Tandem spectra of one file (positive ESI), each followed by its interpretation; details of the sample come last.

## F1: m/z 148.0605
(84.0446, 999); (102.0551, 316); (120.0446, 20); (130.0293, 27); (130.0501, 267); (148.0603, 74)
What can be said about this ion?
glutamic acid, C5H9NO4, [M+H]+, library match (level 2). SMILES NC(CCC(=O)O)C(=O)O. It comes off at 4.8 min.
Peak assignments: 148.0603 precursor; 130.0501 C5H8NO3+ (H2O lost); 102.0551 C4H8NO2+ (CH2O2 lost); 84.0446 C4H6NO+ (CH2O2 + H2O lost)

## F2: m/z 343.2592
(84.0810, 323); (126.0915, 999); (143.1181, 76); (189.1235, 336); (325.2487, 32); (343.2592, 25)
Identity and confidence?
Likely formula C18H34N2O4 ([M+H]+, ion C18H35N2O4+). Class: Carboxylic acids and derivatives. It comes off at 4.9 min.
Peak assignments: 343.2592 precursor; 189.1235 C8H17N2O3+; 143.1181 C7H15N2O+; 126.0915 C7H12NO+; 84.0810 C5H10N+
Structure candidates for C18H34N2O4 [M+H]+, most likely first: CCCCCCCCCC(=O)NC(CCCCNC(C)=O)C(=O)O (in silico), p=0.17; CCCCCCCCCC(=O)NCCCCC(NC(C)=O)C(=O)O (in silico), p=0.06; other, p=0.77

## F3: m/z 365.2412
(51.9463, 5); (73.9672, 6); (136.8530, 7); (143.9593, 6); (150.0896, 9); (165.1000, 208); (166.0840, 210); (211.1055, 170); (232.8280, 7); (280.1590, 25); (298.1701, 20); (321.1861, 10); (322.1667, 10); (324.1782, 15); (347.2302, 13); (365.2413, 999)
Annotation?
Likely formula C18H34N2O4 ([M+Na]+, ion C18H34N2NaO4+). Class: Carboxylic acids and derivatives. It comes off at 4.9 min.
Peak assignments: 365.2413 precursor; 347.2302 C18H32N2NaO3+ (H2O lost); 211.1055 C8H16N2NaO3+; 166.0840 C7H13NNaO2+; 165.1000 C7H14N2NaO+; 150.0896 C7H13NNaO+
Structure candidates for C18H34N2O4 [M+Na]+, most likely first: CCCCCCCCCC(=O)NC(CCCCNC(C)=O)C(=O)O (in silico), p=0.23; other, p=0.77

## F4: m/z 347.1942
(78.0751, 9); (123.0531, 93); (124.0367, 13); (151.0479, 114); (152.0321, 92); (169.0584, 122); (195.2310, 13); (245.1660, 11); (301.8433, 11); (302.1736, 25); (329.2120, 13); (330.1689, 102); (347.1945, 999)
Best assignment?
Likely formula C17H28N2O4 ([M+Na]+, ion C17H28N2NaO4+). Class: Carboxylic acids and derivatives. It comes off at 4.9 min.
Peak assignments: 347.1945 precursor; 330.1689 C17H25NNaO4+ (NH3 lost); 302.1736 C16H25NNaO3+ (CH3NO lost); 245.1660 C15H21N2O+; 169.0584 C5H10N2NaO3+; 152.0321 C5H7NNaO3+; 151.0479 C5H8N2NaO2+; 124.0367 C4H7NNaO2+; 123.0531 C4H8N2NaO+

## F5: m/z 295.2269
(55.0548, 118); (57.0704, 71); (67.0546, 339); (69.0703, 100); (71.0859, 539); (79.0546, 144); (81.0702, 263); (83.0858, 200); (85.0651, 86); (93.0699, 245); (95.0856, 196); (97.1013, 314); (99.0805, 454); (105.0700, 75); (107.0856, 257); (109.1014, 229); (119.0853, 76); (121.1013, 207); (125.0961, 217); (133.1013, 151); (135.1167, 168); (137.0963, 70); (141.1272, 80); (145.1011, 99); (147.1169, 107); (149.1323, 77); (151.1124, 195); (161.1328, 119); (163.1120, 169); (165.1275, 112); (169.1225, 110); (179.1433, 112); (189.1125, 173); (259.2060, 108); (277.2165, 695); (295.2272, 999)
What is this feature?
The ion is C18H31O3+. Class: Fatty Acyls. It comes off at 4.8 min.
Peak assignments: 295.2272 precursor; 277.2165 C18H29O2+ (H2O lost); 259.2060 C18H27O+ (2 H2O lost); 179.1433 C12H19O+; 169.1225 C10H17O2+; 165.1275 C11H17O+; 163.1120 C11H15O+; 161.1328 C12H17+; 151.1124 C10H15O+; 149.1323 C11H17+; 147.1169 C11H15+; 145.1011 C11H13+; 141.1272 C9H17O+; 137.0963 C9H13O+; 135.1167 C10H15+; 133.1013 C10H13+; 125.0961 C8H13O+; 121.1013 C9H13+; 119.0853 C9H11+; 109.1014 C8H13+; 107.0856 C8H11+; 105.0700 C8H9+; 99.0805 C6H11O+; 97.1013 C7H13+; 95.0856 C7H11+; 93.0699 C7H9+; 85.0651 C5H9O+; 83.0858 C6H11+; 81.0702 C6H9+; 79.0546 C6H7+; 71.0859 C5H11+; 69.0703 C5H9+; 67.0546 C5H7+; 57.0704 C4H9+; 55.0548 C4H7+

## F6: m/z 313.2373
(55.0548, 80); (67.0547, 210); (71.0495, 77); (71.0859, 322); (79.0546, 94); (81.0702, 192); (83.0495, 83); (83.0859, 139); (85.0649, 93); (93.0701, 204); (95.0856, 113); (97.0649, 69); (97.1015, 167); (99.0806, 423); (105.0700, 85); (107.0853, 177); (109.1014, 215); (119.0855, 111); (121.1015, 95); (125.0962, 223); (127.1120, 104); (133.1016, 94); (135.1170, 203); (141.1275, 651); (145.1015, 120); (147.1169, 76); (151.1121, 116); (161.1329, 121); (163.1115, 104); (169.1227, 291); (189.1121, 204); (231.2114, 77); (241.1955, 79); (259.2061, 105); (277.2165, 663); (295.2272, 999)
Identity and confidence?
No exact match. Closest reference: FA 18:2;O3 ([M+H-H2O]+ 311.2217), shifted by +2.0157 (+H2). Ion formula C18H33O4+. The link is tentative. It comes off at 4.8 min.
Peak assignments: 295.2272 C18H31O3+ (H2O lost); 277.2165 C18H29O2+ (2 H2O lost); 259.2061 C18H27O+ (3 H2O lost); 241.1955 C18H25+ (H8O4 lost); 231.2114 C17H27+ (CH6O4 lost); 163.1115 C11H15O+; 161.1329 C12H17+; 151.1121 C10H15O+; 147.1169 C11H15+; 145.1015 C11H13+; 135.1170 C10H15+; 133.1016 C10H13+; 127.1120 C8H15O+; 125.0962 C8H13O+; 121.1015 C9H13+; 119.0855 C9H11+; 109.1014 C8H13+; 107.0853 C8H11+; 105.0700 C8H9+; 99.0806 C6H11O+; 97.1015 C7H13+; 97.0649 C6H9O+; 95.0856 C7H11+; 93.0701 C7H9+; 85.0649 C5H9O+; 83.0859 C6H11+; 83.0495 C5H7O+; 81.0702 C6H9+; 79.0546 C6H7+; 71.0859 C5H11+; 67.0547 C5H7+; 55.0548 C4H7+

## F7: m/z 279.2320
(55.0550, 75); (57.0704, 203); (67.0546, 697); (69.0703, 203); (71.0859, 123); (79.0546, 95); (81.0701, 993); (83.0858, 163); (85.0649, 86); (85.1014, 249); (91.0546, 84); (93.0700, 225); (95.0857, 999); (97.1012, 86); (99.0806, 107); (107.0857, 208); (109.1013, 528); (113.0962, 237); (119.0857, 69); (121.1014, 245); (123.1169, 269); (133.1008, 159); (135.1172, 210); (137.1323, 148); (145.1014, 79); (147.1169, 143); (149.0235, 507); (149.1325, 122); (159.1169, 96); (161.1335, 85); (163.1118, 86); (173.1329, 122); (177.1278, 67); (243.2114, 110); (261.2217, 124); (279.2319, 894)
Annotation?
The ion is C18H31O2+. Class: Fatty Acyls. It comes off at 5.1 min.
Peak assignments: 279.2319 precursor; 261.2217 C18H29O+ (H2O lost); 243.2114 C18H27+ (2 H2O lost); 177.1278 C12H17O+; 163.1118 C11H15O+; 161.1335 C12H17+; 149.1325 C11H17+; 147.1169 C11H15+; 145.1014 C11H13+; 137.1323 C10H17+; 135.1172 C10H15+; 133.1008 C10H13+; 123.1169 C9H15+; 121.1014 C9H13+; 119.0857 C9H11+; 113.0962 C7H13O+; 109.1013 C8H13+; 107.0857 C8H11+; 99.0806 C6H11O+; 97.1012 C7H13+; 95.0857 C7H11+; 93.0700 C7H9+; 91.0546 C7H7+; 85.1014 C6H13+; 85.0649 C5H9O+; 83.0858 C6H11+; 81.0701 C6H9+; 79.0546 C6H7+; 71.0859 C5H11+; 69.0703 C5H9+; 67.0546 C5H7+; 57.0704 C4H9+; 55.0550 C4H7+

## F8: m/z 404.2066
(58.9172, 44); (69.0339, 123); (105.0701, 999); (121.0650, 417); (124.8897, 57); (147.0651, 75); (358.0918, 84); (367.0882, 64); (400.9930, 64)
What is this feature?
Likely formula C22H26O6 ([M+NH4]+, ion C22H30NO6+). It comes off at 5.1 min.
Peak assignments: 147.0651 C6H11O4+; 121.0650 C8H9O+; 105.0701 C8H9+; 69.0339 C4H5O+
Structure candidates for C22H26O6 [M+NH4]+, most likely first: Cc1ccc(C2OC3COC(c4ccc(C)cc4)OC3C(C(O)CO)O2)cc1, p=0.47; Cc1ccc(C2OCC(C(O)C(O)C3COC(c4ccc(C)cc4)O3)O2)cc1, p=0.09; Cc1ccccc1C1OC2COC(c3ccccc3C)OC2C(C(O)CO)O1, p=0.04; Cc1ccc(C2OCC(C3OC(c4ccc(C)cc4)OC3C(O)CO)O2)cc1, p=0.03; other, p=0.37

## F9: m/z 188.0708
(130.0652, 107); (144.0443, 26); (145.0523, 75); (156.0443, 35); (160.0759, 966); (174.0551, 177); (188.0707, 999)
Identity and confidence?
The ion is C11H10NO2+. It comes off at 5.1 min.
Peak assignments: 188.0707 precursor; 174.0551 C10H8NO2+ (CH2 lost); 160.0759 C10H10NO+ (CO lost); 130.0652 C9H8N+ (C2H2O2 lost)

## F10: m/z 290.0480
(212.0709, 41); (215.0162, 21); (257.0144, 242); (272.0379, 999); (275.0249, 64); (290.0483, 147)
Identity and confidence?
Likely formula C14H11NO4S ([M+H]+, ion C14H12NO4S+). It comes off at 5.1 min.
Peak assignments: 290.0483 precursor; 272.0379 C14H10NO3S+ (H2O lost); 257.0144 C13H7NO3S+•; 212.0709 C13H10NO2+ (CH2O2S lost)

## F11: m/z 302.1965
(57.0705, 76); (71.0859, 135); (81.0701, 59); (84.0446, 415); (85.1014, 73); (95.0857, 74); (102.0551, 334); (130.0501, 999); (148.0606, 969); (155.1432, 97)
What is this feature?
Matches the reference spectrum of Glu-C10:0. Formula C15H27NO5, ion [M+H]+, structure CCCCCCCCCC(=O)NC(CCC(=O)O)C(=O)O. It comes off at 4.8 min.
Peak assignments: 155.1432 C10H19O+ from *C(=O)CCCCCCCCC; 148.0606 C5H10NO4+ from *NC(CCC(=O)O)C(=O)O; 130.0501 C5H8NO3+; 102.0551 C4H8NO2+; 95.0857 C7H11+; 85.1014 C6H13+ from *CCCCCC; 84.0446 C4H6NO+; 81.0701 C6H9+; 71.0859 C5H11+ from *CCCCC; 57.0705 C4H9+ from *CCCC

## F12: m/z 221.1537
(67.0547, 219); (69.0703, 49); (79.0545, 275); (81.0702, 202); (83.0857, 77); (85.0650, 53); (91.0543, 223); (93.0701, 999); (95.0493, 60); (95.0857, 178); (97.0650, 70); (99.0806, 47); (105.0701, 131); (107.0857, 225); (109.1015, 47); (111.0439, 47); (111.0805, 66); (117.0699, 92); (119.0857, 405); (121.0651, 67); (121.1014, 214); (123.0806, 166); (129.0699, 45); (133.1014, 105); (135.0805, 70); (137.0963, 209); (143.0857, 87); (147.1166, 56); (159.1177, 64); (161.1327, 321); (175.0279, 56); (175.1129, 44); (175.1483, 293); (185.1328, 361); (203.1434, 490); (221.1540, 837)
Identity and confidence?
The ion is C14H21O2+. It comes off at 5.0 min.
Peak assignments: 221.1540 precursor; 203.1434 C14H19O+ (H2O lost); 185.1328 C14H17+ (2 H2O lost); 175.1483 C13H19+ (CH2O2 lost); 161.1327 C12H17+ (C2H4O2 lost); 159.1177 C12H15+ (C2H6O2 lost); 147.1166 C11H15+ (C3H6O2 lost); 143.0857 C11H11+ (C3H10O2 lost); 137.0963 C9H13O+ (C5H8O lost); 135.0805 C9H11O+ (C5H10O lost); 133.1014 C10H13+ (C4H8O2 lost); 123.0806 C8H11O+ (C6H10O lost); 121.1014 C9H13+; 121.0651 C8H9O+; 119.0857 C9H11+; 117.0699 C9H9+; 111.0805 C7H11O+; 111.0439 C6H7O2+; 109.1015 C8H13+; 107.0857 C8H11+; 105.0701 C8H9+; 99.0806 C6H11O+; 97.0650 C6H9O+; 95.0857 C7H11+; 95.0493 C6H7O+; 93.0701 C7H9+; 91.0543 C7H7+; 85.0650 C5H9O+; 83.0857 C6H11+; 81.0702 C6H9+; 79.0545 C6H7+; 69.0703 C5H9+; 67.0547 C5H7+

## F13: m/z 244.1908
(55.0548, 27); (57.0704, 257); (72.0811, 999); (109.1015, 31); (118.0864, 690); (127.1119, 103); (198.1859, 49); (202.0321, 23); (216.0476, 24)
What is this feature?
Likely formula C13H25NO3 ([M+H]+, ion C13H26NO3+). Class: Carboxylic acids and derivatives. It comes off at 5.0 min.
Peak assignments: 198.1859 C12H24NO+ (CH2O2 lost); 127.1119 C8H15O+; 118.0864 C5H12NO2+; 72.0811 C4H10N+; 57.0704 C4H9+
Structure candidates for C13H25NO3 [M+H]+, most likely first: 2-(octanoylamino)pentanoic acid, CCCCCCCC(=O)NC(CCC)C(=O)O, p=0.43; Val-C8:0, CCCCCCCC(=O)NC(C(=O)O)C(C)C, p=0.11; other, p=0.46

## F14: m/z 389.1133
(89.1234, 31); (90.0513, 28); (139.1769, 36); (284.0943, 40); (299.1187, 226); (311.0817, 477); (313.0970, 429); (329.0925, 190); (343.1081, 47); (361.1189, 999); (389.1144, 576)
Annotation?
Ion formula probably C22H17N2O5+. It comes off at 4.9 min.
Peak assignments: 389.1144 precursor; 361.1189 C21H17N2O4+ (CO lost); 343.1081 C21H15N2O3+ (CH2O2 lost); 329.0925 C20H13N2O3+ (C2H4O2 lost); 313.0970 C20H13N2O2+ (C2H4O3 lost); 311.0817 C20H11N2O2+ (C2H6O3 lost); 299.1187 C20H15N2O+ (C2H2O4 lost)
Structure candidates for C22H16N2O5 [M+H]+, most likely first: COC(=O)N(c1cc2cc(-c3ccccc3)ccc2o1)c1cnccc1C(=O)O, p=0.11; CC1=NN(c2ccc(C(=O)O)cc2)C(=O)C1=Cc1cc2ccc(C)cc2oc1=O, p=0.03; other, p=0.86

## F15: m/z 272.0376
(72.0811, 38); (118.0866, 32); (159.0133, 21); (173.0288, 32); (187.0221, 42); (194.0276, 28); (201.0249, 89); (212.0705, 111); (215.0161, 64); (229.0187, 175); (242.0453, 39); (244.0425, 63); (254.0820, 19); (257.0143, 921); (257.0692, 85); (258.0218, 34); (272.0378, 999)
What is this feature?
The ion is C14H10NO3S+. It comes off at 5.1 min.
Peak assignments: 272.0378 precursor; 257.0143 C13H7NO3S+•; 244.0425 C13H10NO2S+ (CO lost); 229.0187 C12H7NO2S+•; 215.0161 C12H7O2S+ (C2H3NO lost); 212.0705 C13H10NO2+ (COS lost); 187.0221 C11H7OS+ (C3H3NO2 lost)

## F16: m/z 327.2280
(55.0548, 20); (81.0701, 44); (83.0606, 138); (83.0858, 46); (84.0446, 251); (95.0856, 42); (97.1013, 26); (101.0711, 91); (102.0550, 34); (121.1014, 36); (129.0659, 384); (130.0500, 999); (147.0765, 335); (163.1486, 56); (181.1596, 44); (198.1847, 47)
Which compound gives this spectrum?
The ion is C17H31N2O4+. Class: Carboxylic acids and derivatives. It comes off at 4.9 min.
Peak assignments: 198.1847 C12H24NO+; 181.1596 C12H21O+; 163.1486 C12H19+; 147.0765 C5H11N2O3+; 130.0500 C5H8NO3+; 129.0659 C5H9N2O2+; 101.0711 C4H9N2O+; 95.0856 C7H11+; 84.0446 C4H6NO+; 83.0858 C6H11+; 83.0606 C4H7N2+; 81.0701 C6H9+

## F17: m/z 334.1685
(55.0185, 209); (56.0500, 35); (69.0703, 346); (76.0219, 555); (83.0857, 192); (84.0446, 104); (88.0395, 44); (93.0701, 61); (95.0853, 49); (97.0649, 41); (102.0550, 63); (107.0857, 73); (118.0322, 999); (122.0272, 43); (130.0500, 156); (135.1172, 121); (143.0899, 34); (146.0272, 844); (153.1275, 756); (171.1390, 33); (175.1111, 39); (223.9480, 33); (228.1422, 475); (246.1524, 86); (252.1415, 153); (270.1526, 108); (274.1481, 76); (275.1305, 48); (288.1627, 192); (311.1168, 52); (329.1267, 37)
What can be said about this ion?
Likely formula C15H27NO5S ([M+H]+, ion C15H28NO5S+). Class: Carboxylic acids and derivatives. It comes off at 4.7 min.
Peak assignments: 288.1627 C14H26NO3S+ (CH2O2 lost); 275.1305 C13H23O4S+ (C2H5NO lost); 274.1481 C13H24NO3S+ (C2H4O2 lost); 270.1526 C14H24NO2S+ (CH2O2 + H2O lost); 252.1415 C14H22NOS+ (CH6O4 lost); 246.1524 C12H24NO2S+ (C3H4O3 lost); 228.1422 C12H22NOS+; 153.1275 C10H17O+; 146.0272 C5H8NO2S+; 135.1172 C10H15+; 130.0500 C5H8NO3+; 122.0272 C3H8NO2S+; 118.0322 C4H8NOS+; 107.0857 C8H11+; 102.0550 C4H8NO2+; 97.0649 C6H9O+; 95.0853 C7H11+; 93.0701 C7H9+; 88.0395 C3H6NO2+; 84.0446 C4H6NO+; 83.0857 C6H11+; 76.0219 C2H6NS+; 69.0703 C5H9+; 55.0185 C3H3O+
Structure candidates for C15H27NO5S [M+H]+, most likely first: CCCCCCCC(CC(=O)O)SCC(NC(C)=O)C(=O)O (in silico), p=0.11; CCCCCCCC(O)CC(=O)SCC(NC(C)=O)C(=O)O (in silico), p=0.04; other, p=0.85

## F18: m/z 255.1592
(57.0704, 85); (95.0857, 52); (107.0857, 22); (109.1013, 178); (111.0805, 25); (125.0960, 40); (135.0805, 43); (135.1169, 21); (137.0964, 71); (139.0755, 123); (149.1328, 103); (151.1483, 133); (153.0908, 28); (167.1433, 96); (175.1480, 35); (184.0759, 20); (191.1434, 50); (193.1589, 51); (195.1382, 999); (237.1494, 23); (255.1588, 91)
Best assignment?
The ion is C14H23O4+. It comes off at 4.7 min.
Peak assignments: 255.1588 precursor; 195.1382 C12H19O2+ (C2H4O2 lost); 193.1589 C13H21O+ (CH2O3 lost); 191.1434 C13H19O+ (CH2O2 + H2O lost); 167.1433 C11H19O+ (C3H4O3 lost); 151.1483 C11H19+; 149.1328 C11H17+; 139.0755 C8H11O2+; 137.0964 C9H13O+; 135.0805 C9H11O+; 109.1013 C8H13+; 95.0857 C7H11+; 57.0704 C4H9+

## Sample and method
Species named by the depositors: Bacteria
Acquired on: Q Exactive
Sample metadata: strain: JB182; treatment: iron added
Project: Cheese culture extracts 20190516
Keywords: cheese, bacteria, siderophore
